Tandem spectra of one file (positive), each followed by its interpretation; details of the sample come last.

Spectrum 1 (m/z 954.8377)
TALL: 605.5483 [C39H73O4+] 653.5451 95.0854 [C7H11+] 609.5707 608.5682 655.5646 [C43H75O4+] 109.1010 [C8H13+] 97.1010 [C7H13+] 119.0852 [C9H11+] 315.2672 [C22H35O+]
Interpretation: Composition C61H112NO6+; not identified further. Class: Glycerolipids. (p = 1.00). RT = 71.9 min

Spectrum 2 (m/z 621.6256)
TALL: 310.3099 [C20H40NO+] 338.3408 [C22H44NO+]
MEDIUM: 337.3570 [C22H45N2+] 309.3259 [C20H41N2+] 327.3364 [C20H43N2O+] 355.3674 [C22H47N2O+]
SHORT: 366.3720 282.2787 121.1010 265.2716
Interpretation: C40H81N2O2+; most likely C40H80N2O2 as [M+H]+. No structure assigned. (p = 0.99). RT = 64.8 min.
Ranked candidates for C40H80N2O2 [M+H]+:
  CCCCCCCCCCCCCCCCCCCC(=O)NCCNC(=O)CCCCCCCCCCCCCCCCC (in silico), p=21%
  other, p=79%

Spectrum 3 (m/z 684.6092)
TALL: 411.3457 [C25H47O4+] 551.5020 [C35H67O4+ (C6H15NO2 lost)]
MEDIUM: 383.3145 [C23H43O4+] 95.0853 [C7H11+] 239.2362 [C16H31O+] 439.3773 [C27H51O4+] 109.1009 [C8H13+] 99.0802 [C6H11O+]
SHORT: 123.1164 [C9H15+] 467.4083 [C29H55O4+]
Interpretation: Level 3: TG 38:0 | C41H78O6 | [M+NH4]+. Sum composition; the individual chains are not resolved. RT = 66.4 min

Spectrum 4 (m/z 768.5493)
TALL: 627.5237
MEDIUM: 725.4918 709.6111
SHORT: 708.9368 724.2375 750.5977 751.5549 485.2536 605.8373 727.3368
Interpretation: Composition C43H79NO8P+; not identified further. Class: Glycerophospholipids. (p = 0.91). RT = 80.5 min

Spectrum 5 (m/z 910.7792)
TALL: 95.0853 [C7H11+] 109.1008 [C8H13+] 565.5176 [C36H69O4+] 91.0539 [C7H7+] 119.0851 [C9H11+] 131.0852 [C10H11+] 123.1164 [C9H15+]
MEDIUM: 117.0695 [C9H9+] 97.1010 [C7H13+] 105.0695 [C8H9+]
Interpretation: C58H104NO6+; most likely C58H100O6 as [M+NH4]+. No structure assigned. Class: Glycerolipids. (p = 0.94). RT = 70.9 min

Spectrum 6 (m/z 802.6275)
TALL: 184.0726 [C5H15NO4P+]
MEDIUM: 661.6115 [C43H81O4+ (C2H8NO4P lost)]
SHORT: 95.0853 [C7H11+] 121.1005 109.1009 462.2095 490.2311 265.2522 120.9648 784.5770
Interpretation: Composition C45H89NO8P+; not identified further. Class: Glycerophospholipids. (p = 0.99). RT = 63.5 min

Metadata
Organism: Mus musculus
Mass spectrometer: LTQ Orbitrap Velos
Preparation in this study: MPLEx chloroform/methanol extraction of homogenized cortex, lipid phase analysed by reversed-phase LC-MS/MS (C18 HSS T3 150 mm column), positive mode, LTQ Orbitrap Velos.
Sample metadata: method: LC-MS/MS lipidomics, positive mode, C18 150 mm; treatment: West Nile virus E218A mutant; extract: MPLEx chloroform/methanol, lipid phase; strain: C57BL/6J; time: 1 days; material: brain cortex
Dataset: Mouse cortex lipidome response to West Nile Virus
Keywords: omics, lipidomics, WNV
Repository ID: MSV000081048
